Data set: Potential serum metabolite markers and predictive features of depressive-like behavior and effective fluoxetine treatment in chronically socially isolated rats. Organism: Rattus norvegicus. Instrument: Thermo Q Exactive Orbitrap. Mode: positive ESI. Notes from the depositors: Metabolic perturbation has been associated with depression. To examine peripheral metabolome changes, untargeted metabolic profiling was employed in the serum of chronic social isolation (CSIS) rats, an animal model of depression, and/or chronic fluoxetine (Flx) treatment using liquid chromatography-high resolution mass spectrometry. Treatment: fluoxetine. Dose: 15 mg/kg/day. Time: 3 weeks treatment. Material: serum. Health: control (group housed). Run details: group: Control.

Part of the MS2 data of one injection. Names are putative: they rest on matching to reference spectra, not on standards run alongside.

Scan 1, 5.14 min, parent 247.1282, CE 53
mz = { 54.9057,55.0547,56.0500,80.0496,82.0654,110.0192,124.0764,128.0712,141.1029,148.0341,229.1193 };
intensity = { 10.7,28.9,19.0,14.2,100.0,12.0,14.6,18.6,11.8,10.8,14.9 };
Ion C10H19N2O5+, likely [M+H]+ of C10H18N2O5; structure open. Class: Carboxylic acids and derivatives.
Peak formulas, by exact mass: 55.0547 C4H7+ (C6H12N2O5 lost) | 56.0500 C3H6N+ (C7H13NO5 lost) | 80.0496 C5H6N+ (C5H13NO5 lost) | 82.0654 C5H8N+ (C5H11NO5 lost) | 124.0764 C7H10NO+ (C3H9NO4 lost) | 128.0712 C6H10NO2+ (C4H9NO3 lost) | 141.1029 C7H13N2O+ (C3H6O4 lost) | 229.1193 C10H17N2O4+ (H2O lost)

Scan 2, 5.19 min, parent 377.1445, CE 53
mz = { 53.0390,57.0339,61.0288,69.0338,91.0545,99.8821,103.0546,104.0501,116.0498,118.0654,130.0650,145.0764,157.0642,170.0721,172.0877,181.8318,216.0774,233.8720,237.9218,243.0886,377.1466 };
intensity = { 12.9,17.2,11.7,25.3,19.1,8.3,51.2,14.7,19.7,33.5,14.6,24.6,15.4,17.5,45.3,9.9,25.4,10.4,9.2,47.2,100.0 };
Formula C17H20N4O6, ion [M+H]+. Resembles Riboflavin (c12cc(C)c(C)cc1n(CC(O)C(O)C(O)CO)c1nc(=O)[nH]c(=O)c-1n2) but not peak for peak; possibly an isomer.
Peak formulas, by exact mass: 53.0390 C4H5+ | 57.0339 C3H5O+ | 61.0288 C2H5O2+ | 69.0338 C4H5O+ | 91.0545 C7H7+ | 103.0546 C8H7+ | 104.0501 C7H6N+ | 116.0498 C8H6N+ | 118.0654 C8H8N+ | 130.0650 C9H8N+ | 145.0764 C9H9N2+ | 157.0642 C9H7N3+• | 170.0721 C10H8N3+ | 172.0877 C10H10N3+ | 216.0774 C11H10N3O2+ (C6H11NO4 lost) | 243.0886 C12H11N4O2+ (C5H10O4 lost) | 377.1466 C17H21N4O6+ (precursor)

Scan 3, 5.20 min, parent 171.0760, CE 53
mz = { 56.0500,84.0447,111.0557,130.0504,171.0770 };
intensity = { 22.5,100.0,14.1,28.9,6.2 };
Ion formula C7H11N2O3+; adduct and structure open.
Peak formulas, by exact mass: 56.0500 C3H6N+ (C4H5NO3 lost) | 84.0447 C4H6NO+ (C3H5NO2 lost) | 111.0557 C5H7N2O+ (C2H4O2 lost) | 130.0504 C5H8NO3+ (C2H3N lost) | 171.0770 C7H11N2O3+ (precursor)
Chance of each structure for C7H12N2O4 [M+H-H2O]+: 30% Aceglutamide, CC(=O)NC(CCC(N)=O)C(=O)O | 70% something else

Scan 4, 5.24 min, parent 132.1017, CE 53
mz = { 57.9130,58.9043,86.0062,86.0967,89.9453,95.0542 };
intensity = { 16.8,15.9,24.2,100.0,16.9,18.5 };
Ion C6H14NO2+, likely [M+H]+ of C6H13NO2; structure open.
Peak formulas, by exact mass: 86.0967 C5H12N+ (CH2O2 lost)
Chance of each structure for C6H13NO2 [M+H]+: 30% Isoleucine, CCC(C)C(N)C(=O)O | 5% Leucine, CC(C)CC(N)C(=O)O | 65% something else

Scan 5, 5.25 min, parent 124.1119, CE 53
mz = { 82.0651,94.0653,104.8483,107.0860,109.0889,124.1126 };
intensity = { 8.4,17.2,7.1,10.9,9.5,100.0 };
Ion formula C8H14N+; adduct and structure open.
Peak formulas, by exact mass: 82.0651 C5H8N+ (C3H6 lost) | 94.0653 C6H8N+ (C2H6 lost) | 107.0860 C8H11+ (NH3 lost) | 124.1126 C8H14N+ (precursor)
Chance of each structure for C8H13N [M+H]+: 24% 5-methyl-4-propan-2-ylidene-2,3-dihydropyrrole, CC1=NCCC1=C(C)C | 76% something else

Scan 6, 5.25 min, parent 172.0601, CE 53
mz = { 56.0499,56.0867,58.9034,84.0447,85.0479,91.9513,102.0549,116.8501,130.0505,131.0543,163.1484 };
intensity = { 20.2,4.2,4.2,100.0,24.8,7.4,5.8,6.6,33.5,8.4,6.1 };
Ion formula C7H10NO4+; adduct and structure open.
Peak formulas, by exact mass: 56.0499 C3H6N+ (C4H4O4 lost) | 84.0447 C4H6NO+ (C3H4O3 lost) | 102.0549 C4H8NO2+ (C3H2O2 lost) | 130.0505 C5H8NO3+ (C2H2O lost)
Chance of each structure: 12% 1-acetyl-5-oxopyrrolidine-2-carboxylic acid, CC(=O)N1C(=O)CCC1C(=O)O as [M+H]+ | 3% N-acetyl-dl-glutamic acid, CC(=O)NC(CCC(=O)O)C(=O)O as [M+H-H2O]+ | 85% something else

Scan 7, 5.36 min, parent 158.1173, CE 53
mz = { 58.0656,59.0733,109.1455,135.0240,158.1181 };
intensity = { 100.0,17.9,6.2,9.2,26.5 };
Ion formula C8H16NO2+; adduct and structure open.
Peak formulas, by exact mass: 58.0656 C3H8N+ (C5H8O2 lost) | 158.1181 C8H16NO2+ (precursor)

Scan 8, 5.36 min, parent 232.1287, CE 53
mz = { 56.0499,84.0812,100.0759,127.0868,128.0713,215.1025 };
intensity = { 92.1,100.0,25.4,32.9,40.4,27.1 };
Ion C9H18N3O4+, likely [M+H]+ of C9H17N3O4; structure open.
Peak formulas, by exact mass: 56.0499 C3H6N+ (C6H12N2O4 lost) | 84.0812 C5H10N+ (C4H8N2O4 lost) | 100.0759 C5H10NO+ (C4H8N2O3 lost) | 127.0868 C6H11N2O+ (C3H7NO3 lost) | 128.0713 C6H10NO2+ (C3H8N2O2 lost) | 215.1025 C9H15N2O4+ (NH3 lost)
Chance of each structure: 35% N-acetylhomocitrulline, CC(=O)NC(CCCCNC(N)=O)C(=O)O as [M+H]+ | 3% N6-[(2-Propynyloxy)carbonyl]-lysine, C#COC(=O)NCCCCC(N)C(=O)O as [M+NH4]+ | 62% something else

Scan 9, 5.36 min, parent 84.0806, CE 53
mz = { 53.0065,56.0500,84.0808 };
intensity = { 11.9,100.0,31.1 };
Ion formula C5H10N+; adduct and structure open. May be an in-source fragment.
Peak formulas, by exact mass: 56.0500 C3H6N+ (C2H4 lost) | 84.0808 C5H10N+ (precursor)

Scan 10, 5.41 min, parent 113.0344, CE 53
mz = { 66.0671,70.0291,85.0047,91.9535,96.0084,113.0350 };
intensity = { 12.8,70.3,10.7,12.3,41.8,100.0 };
Ion C4H5N2O2+, likely [M+H]+ of C4H4N2O2; structure open.
Peak formulas, by exact mass: 70.0291 C3H4NO+ (HNCO lost) | 96.0084 C4H2NO2+ (NH3 lost) | 113.0350 C4H5N2O2+ (precursor)
Chance of each structure for C4H4N2O2 [M+H]+: 41% Uracil, O=c1cc[nH]c(=O)[nH]1 | 59% something else

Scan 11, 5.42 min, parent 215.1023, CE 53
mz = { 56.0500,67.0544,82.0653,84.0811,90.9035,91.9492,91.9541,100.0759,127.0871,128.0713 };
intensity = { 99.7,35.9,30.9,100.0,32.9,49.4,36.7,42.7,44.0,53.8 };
Ion formula C9H15N2O4+; adduct and structure open. Class: Carboxylic acids and derivatives.
Peak formulas, by exact mass: 56.0500 C3H6N+ (C6H9NO4 lost) | 67.0544 C5H7+ (C4H8N2O4 lost) | 82.0653 C5H8N+ (C4H7NO4 lost) | 84.0811 C5H10N+ (C4H5NO4 lost) | 100.0759 C5H10NO+ (C4H5NO3 lost) | 127.0871 C6H11N2O+ (C3H4O3 lost) | 128.0713 C6H10NO2+ (C3H5NO2 lost)

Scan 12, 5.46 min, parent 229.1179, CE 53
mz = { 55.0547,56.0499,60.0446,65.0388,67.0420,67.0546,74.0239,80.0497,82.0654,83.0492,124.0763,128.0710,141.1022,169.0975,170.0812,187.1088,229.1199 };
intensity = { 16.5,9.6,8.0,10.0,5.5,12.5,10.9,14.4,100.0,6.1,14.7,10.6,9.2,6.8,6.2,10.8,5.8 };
Ion formula C10H17N2O4+; adduct and structure open.
Peak formulas, by exact mass: 55.0547 C4H7+ (C6H10N2O4 lost) | 56.0499 C3H6N+ (C7H11NO4 lost) | 60.0446 C2H6NO+ (C8H11NO3 lost) | 65.0388 C5H5+ (C5H12N2O4 lost) | 67.0546 C5H7+ (C5H10N2O4 lost) | 74.0239 C2H4NO2+ (C8H13NO2 lost) | 80.0497 C5H6N+ (C5H11NO4 lost) | 82.0654 C5H8N+ (C5H9NO4 lost) | 83.0492 C5H7O+ (C5H10N2O3 lost) | 124.0763 C7H10NO+ (C3H7NO3 lost) | 128.0710 C6H10NO2+ (C4H7NO2 lost) | 141.1022 C7H13N2O+ (C3H4O3 lost) | 169.0975 C8H13N2O2+ (C2H4O2 lost) | 170.0812 C8H12NO3+ (C2H5NO lost) | 187.1088 C8H15N2O3+ (C2H2O lost) | 229.1199 C10H17N2O4+ (precursor)

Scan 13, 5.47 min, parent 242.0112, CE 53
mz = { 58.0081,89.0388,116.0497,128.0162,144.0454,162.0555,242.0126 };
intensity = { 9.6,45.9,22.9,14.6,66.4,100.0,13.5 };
Ion C9H8NO5S+, likely [M+H]+ of C9H7NO5S; structure open.
Peak formulas, by exact mass: 89.0388 C7H5+ (C2H3NO5S lost) | 116.0497 C8H6N+ (CH2O5S lost) | 128.0162 C5H6NOS+ (C4H2O4 lost) | 144.0454 C9H6NO+ (H2O4S lost) | 162.0555 C9H8NO2+ (SO3 lost) | 242.0126 C9H8NO5S+ (precursor)
Chance of each structure for C9H7NO5S [M+H]+: 7% 2,8-Quinolinediol 2-sulfate, O=S(=O)(O)Oc1ccc2cccc(O)c2n1 | 4% O=S(=O)(O)Oc1cc(O)c2ccccc2n1 (in silico) | 89% something else

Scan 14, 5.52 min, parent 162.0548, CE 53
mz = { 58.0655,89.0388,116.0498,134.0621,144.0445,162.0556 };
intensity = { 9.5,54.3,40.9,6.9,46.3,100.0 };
Ion formula C9H8NO2+; adduct and structure open.
Peak formulas, by exact mass: 89.0388 C7H5+ (C2H3NO2 lost) | 116.0498 C8H6N+ (CH2O2 lost) | 144.0445 C9H6NO+ (H2O lost) | 162.0556 C9H8NO2+ (precursor)

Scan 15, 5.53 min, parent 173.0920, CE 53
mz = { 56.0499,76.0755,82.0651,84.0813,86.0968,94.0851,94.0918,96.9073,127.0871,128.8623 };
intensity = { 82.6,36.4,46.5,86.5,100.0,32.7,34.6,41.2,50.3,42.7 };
Ion formula C7H13N2O3+; adduct and structure open.
Peak formulas, by exact mass: 56.0499 C3H6N+ (C4H7NO3 lost) | 76.0755 C3H10NO+ (C4H3NO2 lost) | 82.0651 C5H8N+ (C2H5NO3 lost) | 84.0813 C5H10N+ (C2H3NO3 lost) | 86.0968 C5H12N+ (C2HNO3 lost) | 127.0871 C6H11N2O+ (CH2O2 lost)

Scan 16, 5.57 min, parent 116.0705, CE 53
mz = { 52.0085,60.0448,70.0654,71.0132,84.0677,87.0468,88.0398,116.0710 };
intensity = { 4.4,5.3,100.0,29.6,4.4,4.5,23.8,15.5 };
Ion C5H10NO2+, likely [M+H]+ of C5H9NO2; structure open.
Peak formulas, by exact mass: 60.0448 C2H6NO+ (C3H4O lost) | 70.0654 C4H8N+ (CH2O2 lost) | 71.0132 C3H3O2+ (C2H7N lost) | 88.0398 C3H6NO2+ (C2H4 lost) | 116.0710 C5H10NO2+ (precursor)
Chance of each structure for C5H9NO2 [M+H]+: 41% Proline, O=C(O)C1CCCN1 | 59% something else

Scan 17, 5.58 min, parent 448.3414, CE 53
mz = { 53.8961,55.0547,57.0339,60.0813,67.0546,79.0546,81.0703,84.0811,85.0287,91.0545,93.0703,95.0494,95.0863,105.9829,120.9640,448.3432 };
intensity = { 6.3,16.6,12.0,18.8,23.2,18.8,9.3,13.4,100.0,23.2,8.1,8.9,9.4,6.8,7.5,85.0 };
C27H45NO4, [M+H]+: CAR 20:4 or an isomer (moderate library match).
Peak formulas, by exact mass: 55.0547 C4H7+ | 57.0339 C3H5O+ | 60.0813 C3H10N+ | 67.0546 C5H7+ | 79.0546 C6H7+ | 81.0703 C6H9+ | 84.0811 C5H10N+ | 85.0287 C4H5O2+ | 91.0545 C7H7+ | 93.0703 C7H9+ | 95.0863 C7H11+ | 448.3432 C27H46NO4+ (precursor)

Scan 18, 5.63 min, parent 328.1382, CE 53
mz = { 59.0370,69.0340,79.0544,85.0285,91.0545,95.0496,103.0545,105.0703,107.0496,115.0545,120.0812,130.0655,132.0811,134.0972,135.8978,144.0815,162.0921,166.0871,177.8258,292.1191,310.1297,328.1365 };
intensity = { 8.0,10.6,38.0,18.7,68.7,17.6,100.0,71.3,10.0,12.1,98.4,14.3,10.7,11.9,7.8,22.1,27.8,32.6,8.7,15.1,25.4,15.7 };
Ion C15H22NO7+, likely [M+H]+ of C15H21NO7; structure open.
Peak formulas, by exact mass: 69.0340 C4H5O+ | 79.0544 C6H7+ | 85.0285 C4H5O2+ | 91.0545 C7H7+ | 95.0496 C6H7O+ | 103.0545 C8H7+ | 105.0703 C8H9+ | 107.0496 C7H7O+ | 115.0545 C9H7+ | 120.0812 C8H10N+ | 130.0655 C9H8N+ (C6H14O7 lost) | 132.0811 C9H10N+ (C6H12O7 lost) | 134.0972 C9H12N+ (C6H10O7 lost) | 144.0815 C10H10N+ (C5H12O7 lost) | 162.0921 C10H12NO+ (C5H10O6 lost) | 166.0871 C9H12NO2+ (C6H10O5 lost) | 292.1191 C15H18NO5+ (2 H2O lost) | 310.1297 C15H20NO6+ (H2O lost) | 328.1365 C15H22NO7+ (precursor)
Chance of each structure for C15H21NO7 [M+H]+: 13% O=CC(NC(Cc1ccccc1)C(=O)O)C(O)C(O)C(O)CO | 5% O=C(O)C(Cc1ccccc1)NC1OC(CO)C(O)C(O)C1O (in silico) | 82% something else

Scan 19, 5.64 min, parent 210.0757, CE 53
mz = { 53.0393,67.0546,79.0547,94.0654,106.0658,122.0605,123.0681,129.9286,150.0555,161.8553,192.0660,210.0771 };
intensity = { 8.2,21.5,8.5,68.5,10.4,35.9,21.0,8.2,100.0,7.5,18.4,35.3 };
Ion C10H12NO4+, likely [M+H]+ of C10H11NO4; structure open. Class: Pyridines and derivatives.
Peak formulas, by exact mass: 53.0393 C4H5+ (C6H7NO4 lost) | 67.0546 C5H7+ (C5H5NO4 lost) | 79.0547 C6H7+ (C4H5NO4 lost) | 94.0654 C6H8N+ (C4H4O4 lost) | 106.0658 C7H8N+ (C3H4O4 lost) | 122.0605 C7H8NO+ (C3H4O3 lost) | 123.0681 C7H9NO+• | 150.0555 C8H8NO2+ (C2H4O2 lost) | 192.0660 C10H10NO3+ (H2O lost) | 210.0771 C10H12NO4+ (precursor)
Chance of each structure for C10H11NO4 [M+H]+: 17% (4-formyl-5-hydroxy-6-methyl-3-pyridinyl)methyl acetate, CC(=O)OCc1cnc(C)c(O)c1C=O (in silico) | 5% 3-(4-formyl-5-hydroxy-6-methyl-3-pyridinyl)propanoic acid, Cc1ncc(CCC(=O)O)c(C=O)c1O | 78% something else

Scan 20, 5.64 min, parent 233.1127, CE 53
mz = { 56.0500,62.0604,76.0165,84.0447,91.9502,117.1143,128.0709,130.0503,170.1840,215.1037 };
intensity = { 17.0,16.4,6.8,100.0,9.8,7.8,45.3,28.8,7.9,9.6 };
Ion C9H17N2O5+, likely [M+H]+ of C9H16N2O5; structure open.
Peak formulas, by exact mass: 56.0500 C3H6N+ (C6H11NO5 lost) | 62.0604 C2H8NO+ (C7H9NO4 lost) | 84.0447 C4H6NO+ (C5H11NO4 lost) | 128.0709 C6H10NO2+ (C3H7NO3 lost) | 130.0503 C5H8NO3+ (C4H9NO2 lost) | 215.1037 C9H15N2O4+ (H2O lost)
Chance of each structure for C9H16N2O5 [M+H]+: 16% 2-acetamido-5-(2-hydroxyethylamino)-5-oxopentanoic acid, CC(=O)NC(CCC(=O)NCCO)C(=O)O (in silico) | 84% something else
